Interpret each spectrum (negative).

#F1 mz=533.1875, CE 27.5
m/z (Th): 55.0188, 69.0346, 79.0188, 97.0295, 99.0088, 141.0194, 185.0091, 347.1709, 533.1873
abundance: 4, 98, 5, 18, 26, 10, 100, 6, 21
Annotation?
Ion formula C23H33O14-; adduct and structure open.
Assigned peaks: 55.0188 C3H3O-; 69.0346 C4H5O-; 79.0188 C5H3O-; 97.0295 C5H5O2-; 99.0088 C4H3O3-; 141.0194 C6H5O4-; 185.0091 C7H5O6-; 347.1709 C16H27O8- (C7H6O6 lost); 533.1873 precursor

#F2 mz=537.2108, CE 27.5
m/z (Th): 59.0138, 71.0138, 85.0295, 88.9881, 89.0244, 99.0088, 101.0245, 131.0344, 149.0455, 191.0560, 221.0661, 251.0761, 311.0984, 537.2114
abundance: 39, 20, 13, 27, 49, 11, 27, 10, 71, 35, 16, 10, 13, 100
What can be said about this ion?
C24H38ClO11-; most likely C24H38O11 as [M+Cl]-. No structure assigned.
Assigned peaks: 59.0138 C2H3O2-; 71.0138 C3H3O2-; 85.0295 C4H5O2-; 88.9881 C2HO4-; 89.0244 C3H5O3-; 99.0088 C4H3O3-; 101.0245 C4H5O3-; 131.0344 C5H7O4-; 149.0455 C5H9O5-; 191.0560 C7H11O6-; 311.0984 C11H19O10-; 537.2114 precursor
Ranked candidates for C24H38O11 [M+Cl]-: CC(=O)C=CC1=C(C)CC(OC2OC(COC3OCC(O)(CO)C3O)C(O)C(O)C2O)CC1(C)C (0.38); 3-Oxo-alpha-ionol 9-[apiosyl-(1->6)-glucoside], CC1=CC(=O)CC(C)(C)C1C=CC(C)OC1OC(COC2OCC(O)(CO)C2O)C(O)C(O)C1O (0.07); something else (0.55)

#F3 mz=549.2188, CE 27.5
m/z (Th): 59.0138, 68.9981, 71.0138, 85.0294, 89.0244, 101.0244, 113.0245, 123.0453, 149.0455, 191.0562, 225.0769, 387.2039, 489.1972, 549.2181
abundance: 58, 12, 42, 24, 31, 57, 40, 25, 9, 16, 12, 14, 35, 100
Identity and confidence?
Ion formula C24H37O14-; adduct and structure open.
Assigned peaks: 59.0138 C2H3O2-; 68.9981 C3HO2-; 71.0138 C3H3O2-; 85.0294 C4H5O2-; 89.0244 C3H5O3-; 101.0244 C4H5O3-; 113.0245 C5H5O3-; 123.0453 C7H7O2-; 149.0455 C5H9O5-; 191.0562 C7H11O6-; 225.0769 C11H13O5-; 387.2039 C19H31O8- (C5H6O6 lost); 549.2181 precursor

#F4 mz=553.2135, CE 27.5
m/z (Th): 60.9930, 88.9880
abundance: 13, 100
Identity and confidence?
Formula only (level 4): ion C23H37O15-; adduct uncertain.
Assigned peaks: 60.9930 CHO3-; 88.9880 C2HO4-

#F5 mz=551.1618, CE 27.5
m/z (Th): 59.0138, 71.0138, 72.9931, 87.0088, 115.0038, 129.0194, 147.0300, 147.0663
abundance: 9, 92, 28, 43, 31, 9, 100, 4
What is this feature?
Best ion formula, uncertain: C22H31O16-.
Assigned peaks: 59.0138 C2H3O2-; 71.0138 C3H3O2-; 72.9931 C2HO3-; 87.0088 C3H3O3-; 115.0038 C4H3O4-; 129.0194 C5H5O4-; 147.0300 C5H7O5-; 147.0663 C6H11O4-

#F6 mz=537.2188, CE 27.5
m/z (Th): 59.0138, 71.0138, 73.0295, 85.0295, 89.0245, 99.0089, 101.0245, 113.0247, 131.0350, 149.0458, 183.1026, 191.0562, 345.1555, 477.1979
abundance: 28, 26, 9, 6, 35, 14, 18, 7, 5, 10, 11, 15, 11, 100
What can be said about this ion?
Ion formula C23H37O14-; adduct and structure open.
Assigned peaks: 59.0138 C2H3O2-; 71.0138 C3H3O2-; 73.0295 C3H5O2-; 85.0295 C4H5O2-; 89.0245 C3H5O3-; 99.0089 C4H3O3-; 101.0245 C4H5O3-; 113.0247 C5H5O3-; 131.0350 C5H7O4-; 149.0458 C5H9O5-; 183.1026 C10H15O3-; 191.0562 C7H11O6-; 345.1555 C16H25O8- (C7H12O6 lost); 477.1979 C21H33O12- (C2H4O2 lost)

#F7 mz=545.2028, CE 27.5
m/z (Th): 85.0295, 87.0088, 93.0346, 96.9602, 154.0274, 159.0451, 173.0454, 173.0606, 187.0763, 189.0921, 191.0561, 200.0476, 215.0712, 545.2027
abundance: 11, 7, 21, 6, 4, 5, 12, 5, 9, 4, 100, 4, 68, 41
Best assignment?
C28H33O11-; most likely C28H34O11 as [M-H]-. No structure assigned.
Assigned peaks: 85.0295 C4H5O2-; 87.0088 C3H3O3-; 93.0346 C6H5O-; 159.0451 C10H7O2-; 173.0454 C7H9O5-; 173.0606 C11H9O2-; 187.0763 C12H11O2-; 189.0921 C12H13O2-; 191.0561 C7H11O6-; 215.0712 C13H11O3-; 545.2027 precursor

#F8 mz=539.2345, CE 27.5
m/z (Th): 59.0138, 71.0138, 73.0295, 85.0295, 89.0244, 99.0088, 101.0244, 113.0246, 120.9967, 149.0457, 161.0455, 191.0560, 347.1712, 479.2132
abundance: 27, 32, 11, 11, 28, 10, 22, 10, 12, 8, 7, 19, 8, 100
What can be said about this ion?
Ion formula C23H39O14-; adduct and structure open.
Assigned peaks: 59.0138 C2H3O2-; 71.0138 C3H3O2-; 73.0295 C3H5O2-; 85.0295 C4H5O2-; 89.0244 C3H5O3-; 99.0088 C4H3O3-; 101.0244 C4H5O3-; 113.0246 C5H5O3-; 149.0457 C5H9O5-; 161.0455 C6H9O5-; 191.0560 C7H11O6-; 347.1712 C16H27O8- (C7H12O6 lost); 479.2132 C21H35O12- (C2H4O2 lost)

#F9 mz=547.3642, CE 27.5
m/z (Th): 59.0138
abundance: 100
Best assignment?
Ion formula C32H51O7-; adduct and structure open.
Assigned peaks: 59.0138 C2H3O2-

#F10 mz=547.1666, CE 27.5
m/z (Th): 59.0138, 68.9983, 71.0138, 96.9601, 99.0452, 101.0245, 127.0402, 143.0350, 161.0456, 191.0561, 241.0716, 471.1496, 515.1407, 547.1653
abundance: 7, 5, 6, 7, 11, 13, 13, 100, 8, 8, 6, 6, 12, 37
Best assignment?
Ion formula C23H31O15-; adduct and structure open.
Assigned peaks: 59.0138 C2H3O2-; 68.9983 C3HO2-; 71.0138 C3H3O2-; 99.0452 C5H7O2-; 101.0245 C4H5O3-; 127.0402 C6H7O3-; 143.0350 C6H7O4-; 161.0456 C6H9O5-; 191.0561 C7H11O6-; 241.0716 C11H13O6-; 515.1407 C22H27O14- (CH4O lost); 547.1653 precursor

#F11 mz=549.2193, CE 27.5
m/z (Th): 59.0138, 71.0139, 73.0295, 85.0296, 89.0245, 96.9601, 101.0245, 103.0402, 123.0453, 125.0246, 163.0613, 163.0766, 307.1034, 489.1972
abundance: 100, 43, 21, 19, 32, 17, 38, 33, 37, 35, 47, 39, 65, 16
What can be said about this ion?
Ion formula C24H37O14-; adduct and structure open.
Assigned peaks: 59.0138 C2H3O2-; 71.0139 C3H3O2-; 73.0295 C3H5O2-; 85.0296 C4H5O2-; 89.0245 C3H5O3-; 101.0245 C4H5O3-; 103.0402 C4H7O3-; 123.0453 C7H7O2-; 125.0246 C6H5O3-; 163.0613 C6H11O5-; 163.0766 C10H11O2-; 307.1034 C12H19O9-

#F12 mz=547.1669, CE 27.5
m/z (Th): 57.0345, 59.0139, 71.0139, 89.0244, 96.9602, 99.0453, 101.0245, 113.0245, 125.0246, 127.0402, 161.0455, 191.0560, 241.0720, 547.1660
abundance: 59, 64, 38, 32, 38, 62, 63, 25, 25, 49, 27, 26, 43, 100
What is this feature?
Ion formula C23H31O15-; adduct and structure open.
Assigned peaks: 57.0345 C3H5O-; 59.0139 C2H3O2-; 71.0139 C3H3O2-; 89.0244 C3H5O3-; 99.0453 C5H7O2-; 101.0245 C4H5O3-; 113.0245 C5H5O3-; 125.0246 C6H5O3-; 127.0402 C6H7O3-; 161.0455 C6H9O5-; 191.0560 C7H11O6-; 241.0720 C11H13O6-; 547.1660 precursor

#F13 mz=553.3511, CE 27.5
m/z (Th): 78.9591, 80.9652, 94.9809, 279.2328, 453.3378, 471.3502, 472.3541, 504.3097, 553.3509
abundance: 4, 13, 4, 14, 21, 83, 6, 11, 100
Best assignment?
Not annotated.

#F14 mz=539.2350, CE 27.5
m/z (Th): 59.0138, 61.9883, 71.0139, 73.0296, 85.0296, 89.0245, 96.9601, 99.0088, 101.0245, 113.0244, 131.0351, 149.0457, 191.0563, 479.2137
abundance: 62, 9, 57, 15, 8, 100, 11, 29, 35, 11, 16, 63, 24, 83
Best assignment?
Ion formula C23H39O14-; adduct and structure open.
Assigned peaks: 59.0138 C2H3O2-; 71.0139 C3H3O2-; 73.0296 C3H5O2-; 85.0296 C4H5O2-; 89.0245 C3H5O3-; 99.0088 C4H3O3-; 101.0245 C4H5O3-; 113.0244 C5H5O3-; 131.0351 C5H7O4-; 149.0457 C5H9O5-; 191.0563 C7H11O6-; 479.2137 C21H35O12- (C2H4O2 lost)

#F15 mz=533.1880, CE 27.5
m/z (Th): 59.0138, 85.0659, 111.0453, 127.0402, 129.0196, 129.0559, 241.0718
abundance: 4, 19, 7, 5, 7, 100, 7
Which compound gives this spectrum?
Ion formula C23H33O14-; adduct and structure open.
Assigned peaks: 59.0138 C2H3O2-; 85.0659 C5H9O-; 111.0453 C6H7O2-; 127.0402 C6H7O3-; 129.0196 C5H5O4-; 129.0559 C6H9O3-; 241.0718 C11H13O6-

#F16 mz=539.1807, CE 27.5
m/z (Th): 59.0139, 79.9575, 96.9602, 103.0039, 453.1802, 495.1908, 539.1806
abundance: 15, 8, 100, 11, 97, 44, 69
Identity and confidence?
C22H35O13S-; most likely C22H36O13S as [M-H]-. No structure assigned.
Assigned peaks: 59.0139 C2H3O2-; 96.9602 HO4S-; 103.0039 C3H3O4-; 453.1802 C19H33O10S- (C3H2O3 lost); 495.1908 C21H35O11S- (CO2 lost); 539.1806 precursor

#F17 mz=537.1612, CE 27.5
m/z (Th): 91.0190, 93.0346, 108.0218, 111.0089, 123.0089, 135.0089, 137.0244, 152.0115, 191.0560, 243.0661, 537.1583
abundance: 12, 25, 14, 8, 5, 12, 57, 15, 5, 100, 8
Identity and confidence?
C25H29O13-; most likely C25H30O13 as [M-H]-. No structure assigned.
Assigned peaks: 93.0346 C6H5O-; 108.0218 C6H4O2-•; 111.0089 C5H3O3-; 137.0244 C7H5O3-; 152.0115 C7H4O4-•; 191.0560 C7H11O6-; 243.0661 C14H11O4-; 537.1583 precursor

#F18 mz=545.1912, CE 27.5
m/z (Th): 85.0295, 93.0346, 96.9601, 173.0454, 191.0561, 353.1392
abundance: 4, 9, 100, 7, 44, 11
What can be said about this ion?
Unassigned.

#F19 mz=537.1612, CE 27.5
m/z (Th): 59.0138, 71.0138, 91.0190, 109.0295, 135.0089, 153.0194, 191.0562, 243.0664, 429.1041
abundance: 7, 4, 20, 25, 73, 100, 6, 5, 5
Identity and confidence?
C25H29O13-; most likely C25H30O13 as [M-H]-. No structure assigned.
Assigned peaks: 59.0138 C2H3O2-; 71.0138 C3H3O2-; 109.0295 C6H5O2-; 153.0194 C7H5O4-; 191.0562 C7H11O6-; 243.0664 C14H11O4-; 429.1041 C18H21O12- (C7H8O lost)
Ranked candidates for C25H30O13 [M-H]-: O=C(OCc1ccccc1)c1c(O)cccc1OC1OC(COC2OCC(O)(CO)C2O)C(O)C(O)C1O (0.08); O=C(OCc1ccccc1)c1c(O)cccc1OC1OC(CO)C(O)C(O)C1OC1OCC(O)(CO)C1O (0.06); something else (0.86)

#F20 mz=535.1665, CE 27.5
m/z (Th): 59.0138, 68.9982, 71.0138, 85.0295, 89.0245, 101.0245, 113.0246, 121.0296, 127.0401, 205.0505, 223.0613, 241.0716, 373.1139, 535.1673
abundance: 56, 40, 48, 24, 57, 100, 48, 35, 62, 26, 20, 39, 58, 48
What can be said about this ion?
C22H31O15-; most likely C22H32O15 as [M-H]-. No structure assigned.
Assigned peaks: 59.0138 C2H3O2-; 68.9982 C3HO2-; 71.0138 C3H3O2-; 85.0295 C4H5O2-; 89.0245 C3H5O3-; 101.0245 C4H5O3-; 113.0246 C5H5O3-; 121.0296 C7H5O2-; 127.0401 C6H7O3-; 205.0505 C11H9O4-; 223.0613 C11H11O5-; 241.0716 C11H13O6-; 373.1139 C16H21O10- (C6H10O5 lost); 535.1673 precursor
Ranked candidates for C22H32O15 [M-H]-: COC(=O)C1=COC(OC2OC(CO)C(O)C(O)C2O)C2C1C=CC2(O)COC1OCC(O)C(O)C1O (in silico) (0.19); something else (0.81)

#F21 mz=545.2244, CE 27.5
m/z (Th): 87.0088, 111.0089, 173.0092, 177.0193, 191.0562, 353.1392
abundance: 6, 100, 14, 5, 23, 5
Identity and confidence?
C25H37O13-; most likely C25H38O13 as [M-H]-. No structure assigned.
Assigned peaks: 87.0088 C3H3O3-; 111.0089 C5H3O3-; 173.0092 C6H5O6-; 177.0193 C9H5O4-; 191.0562 C7H11O6-

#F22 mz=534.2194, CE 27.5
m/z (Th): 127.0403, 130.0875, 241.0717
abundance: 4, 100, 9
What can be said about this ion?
Formula only (level 4): ion C23H36NO13-; adduct uncertain.
Assigned peaks: 127.0403 C6H7O3-; 130.0875 C6H12NO2-; 241.0717 C11H13O6-

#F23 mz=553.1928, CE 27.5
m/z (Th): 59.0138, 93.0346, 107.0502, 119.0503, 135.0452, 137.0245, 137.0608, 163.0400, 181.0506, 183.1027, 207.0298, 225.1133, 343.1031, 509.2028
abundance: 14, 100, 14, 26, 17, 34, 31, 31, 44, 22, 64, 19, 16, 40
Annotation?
Best ion formula, uncertain: C26H33O13-.
Assigned peaks: 59.0138 C2H3O2-; 93.0346 C6H5O-; 107.0502 C7H7O-; 119.0503 C8H7O-; 135.0452 C8H7O2-; 137.0245 C7H5O3-; 137.0608 C8H9O2-; 163.0400 C9H7O3-; 181.0506 C9H9O4-; 183.1027 C10H15O3-; 207.0298 C10H7O5-; 225.1133 C12H17O4-; 509.2028 C25H33O11- (CO2 lost)

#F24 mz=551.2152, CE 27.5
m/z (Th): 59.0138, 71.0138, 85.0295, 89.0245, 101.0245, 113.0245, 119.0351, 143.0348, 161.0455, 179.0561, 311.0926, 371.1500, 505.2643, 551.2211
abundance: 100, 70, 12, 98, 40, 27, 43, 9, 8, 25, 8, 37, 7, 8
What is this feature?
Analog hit: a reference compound | CC(C)=CCc1cc(OC2OC(CO)C(O)C(O)C2O)cc(CC=C(C)C)c1C(O)C(=O)O | [M-H]- | delta +86.0004 | +C3H2O3. Likely C27H36O12, observed as [M-H]-. The scaffold is a hypothesis.
Assigned peaks: 59.0138 C2H3O2-; 71.0138 C3H3O2-; 85.0295 C4H5O2-; 89.0245 C3H5O3-; 101.0245 C4H5O3-; 113.0245 C5H5O3-; 119.0351 C4H7O4-; 143.0348 C6H7O4-; 179.0561 C6H11O6-; 371.1500 C21H23O6- (C6H12O6 lost); 551.2211 precursor

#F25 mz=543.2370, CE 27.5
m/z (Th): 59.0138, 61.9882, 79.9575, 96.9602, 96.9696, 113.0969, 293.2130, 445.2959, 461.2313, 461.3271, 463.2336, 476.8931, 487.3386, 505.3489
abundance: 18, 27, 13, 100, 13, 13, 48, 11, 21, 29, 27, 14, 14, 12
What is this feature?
Unassigned.

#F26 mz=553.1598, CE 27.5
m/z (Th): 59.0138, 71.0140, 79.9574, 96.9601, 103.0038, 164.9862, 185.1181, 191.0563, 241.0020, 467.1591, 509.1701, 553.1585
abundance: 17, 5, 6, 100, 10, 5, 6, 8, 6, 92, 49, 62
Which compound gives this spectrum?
C22H33O14S-; most likely C22H34O14S as [M-H]-. No structure assigned.
Assigned peaks: 59.0138 C2H3O2-; 71.0140 C3H3O2-; 96.9601 HO4S-; 103.0038 C3H3O4-; 164.9862 C4H5O5S-; 185.1181 C10H17O3-; 191.0563 C7H11O6-; 241.0020 C6H9O8S-; 467.1591 C19H31O11S- (C3H2O3 lost); 509.1701 C21H33O12S- (CO2 lost); 553.1585 precursor

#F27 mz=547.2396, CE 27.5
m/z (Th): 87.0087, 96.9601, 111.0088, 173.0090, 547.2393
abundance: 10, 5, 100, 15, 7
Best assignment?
C25H39O13-; most likely C25H40O13 as [M-H]-. No structure assigned.
Assigned peaks: 87.0087 C3H3O3-; 111.0088 C5H3O3-; 173.0090 C6H5O6-; 547.2393 precursor

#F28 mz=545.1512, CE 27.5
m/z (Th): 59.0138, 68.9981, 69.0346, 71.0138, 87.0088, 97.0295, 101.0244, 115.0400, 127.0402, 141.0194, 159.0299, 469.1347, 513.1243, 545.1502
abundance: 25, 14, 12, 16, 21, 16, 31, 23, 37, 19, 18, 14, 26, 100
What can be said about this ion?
C23H29O15-; most likely C23H30O15 as [M-H]-. No structure assigned.
Assigned peaks: 59.0138 C2H3O2-; 68.9981 C3HO2-; 69.0346 C4H5O-; 71.0138 C3H3O2-; 87.0088 C3H3O3-; 97.0295 C5H5O2-; 101.0244 C4H5O3-; 115.0400 C5H7O3-; 127.0402 C6H7O3-; 141.0194 C6H5O4-; 159.0299 C6H7O5-; 545.1502 precursor

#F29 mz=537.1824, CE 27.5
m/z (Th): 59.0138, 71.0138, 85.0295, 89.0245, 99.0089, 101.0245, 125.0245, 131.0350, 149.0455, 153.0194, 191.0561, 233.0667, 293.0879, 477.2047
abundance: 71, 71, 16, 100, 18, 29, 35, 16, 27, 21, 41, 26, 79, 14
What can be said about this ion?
C22H33O15-; most likely C20H30O13 as [M+CH3COO]-. No structure assigned. Likely class: Organooxygen compounds.
Assigned peaks: 59.0138 C2H3O2-; 71.0138 C3H3O2-; 85.0295 C4H5O2-; 89.0245 C3H5O3-; 99.0089 C4H3O3-; 101.0245 C4H5O3-; 125.0245 C6H5O3-; 131.0350 C5H7O4-; 149.0455 C5H9O5-; 153.0194 C7H5O4-; 191.0561 C7H11O6-; 233.0667 C9H13O7-; 293.0879 C11H17O9-
Ranked candidates: Kelampayoside A, COc1cc(OC2OC(COC3OCC(O)(CO)C3O)C(O)C(O)C2O)cc(OC)c1OC as [M+CH3COO]- (0.13); COc1cc(COC2OC(COC3OCC(O)(CO)C3O)C(O)C(O)C2O)cc(OC)c1OC as [M+HCOO]- (0.03); COc1cc(OC)c(OC2OC(COC3OCC(O)(CO)C3O)C(O)C(O)C2O)c(OC)c1 as [M+CH3COO]- (0.03); something else (0.81)

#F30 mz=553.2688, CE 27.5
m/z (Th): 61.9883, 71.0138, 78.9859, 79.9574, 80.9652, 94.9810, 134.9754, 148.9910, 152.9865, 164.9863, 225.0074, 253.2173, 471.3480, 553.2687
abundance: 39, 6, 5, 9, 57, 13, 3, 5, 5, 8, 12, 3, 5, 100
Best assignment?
Ion formula C25H45O11S-; adduct and structure open. Likely class: Glycerolipids.
Assigned peaks: 71.0138 C3H3O2-; 78.9859 CH3O2S-; 80.9652 HO3S-; 94.9810 CH3O3S-; 134.9754 C3H3O4S-; 148.9910 C4H5O4S-; 152.9865 C3H5O5S-; 164.9863 C4H5O5S-; 225.0074 C6H9O7S-; 253.2173 C16H29O2-; 553.2687 precursor

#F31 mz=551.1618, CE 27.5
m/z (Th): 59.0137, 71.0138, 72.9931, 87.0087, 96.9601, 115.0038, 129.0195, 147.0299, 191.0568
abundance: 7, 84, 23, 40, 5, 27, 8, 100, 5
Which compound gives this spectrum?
Best ion formula, uncertain: C22H31O16-.
Assigned peaks: 59.0137 C2H3O2-; 71.0138 C3H3O2-; 72.9931 C2HO3-; 87.0087 C3H3O3-; 115.0038 C4H3O4-; 129.0195 C5H5O4-; 147.0299 C5H7O5-; 191.0568 C7H11O6-

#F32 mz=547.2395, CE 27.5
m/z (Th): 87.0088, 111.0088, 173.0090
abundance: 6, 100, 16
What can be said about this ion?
C25H39O13-; most likely C25H40O13 as [M-H]-. No structure assigned.
Assigned peaks: 87.0088 C3H3O3-; 111.0088 C5H3O3-; 173.0090 C6H5O6-

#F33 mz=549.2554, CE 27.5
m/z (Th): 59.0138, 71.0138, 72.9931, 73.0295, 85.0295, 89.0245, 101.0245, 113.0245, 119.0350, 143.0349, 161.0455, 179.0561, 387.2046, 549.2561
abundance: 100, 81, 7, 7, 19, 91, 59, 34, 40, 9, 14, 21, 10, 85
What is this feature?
Ion formula C25H41O13-; adduct and structure open.
Assigned peaks: 59.0138 C2H3O2-; 71.0138 C3H3O2-; 72.9931 C2HO3-; 73.0295 C3H5O2-; 85.0295 C4H5O2-; 89.0245 C3H5O3-; 101.0245 C4H5O3-; 113.0245 C5H5O3-; 119.0350 C4H7O4-; 143.0349 C6H7O4-; 161.0455 C6H9O5-; 179.0561 C6H11O6-; 387.2046 C19H31O8- (C6H10O5 lost); 549.2561 precursor

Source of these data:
Source given for the study: Gardenia jasminoides
MS platform: Q Exactive
Title: Reference metabolome of Gardenia jasminoides, several tissues, redundant spectra removed
